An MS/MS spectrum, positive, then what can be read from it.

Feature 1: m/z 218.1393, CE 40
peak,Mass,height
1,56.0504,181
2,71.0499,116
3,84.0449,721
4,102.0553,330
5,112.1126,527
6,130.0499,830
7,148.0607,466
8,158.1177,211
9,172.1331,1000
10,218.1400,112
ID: Peaks explained: 172.1331 C9H18NO2+, 130.0499 C5H8NO3+, 84.0449 C4H6NO+. The ion is C10H20NO4+. Likely class: Carboxylic acids and derivatives. Confidence 1.00. Retention 2.2 min.

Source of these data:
Source: Mus musculus
Instrument: ABI Sciex 5600 TripleTOF
Material: Feces
Treatment: ovariectomy plus saline injection
Sample: chromatography: Reversed phase; ACQUITY UPLC BEH C18 (100 x 2.1mm,1.7um); sample source: feces
Study: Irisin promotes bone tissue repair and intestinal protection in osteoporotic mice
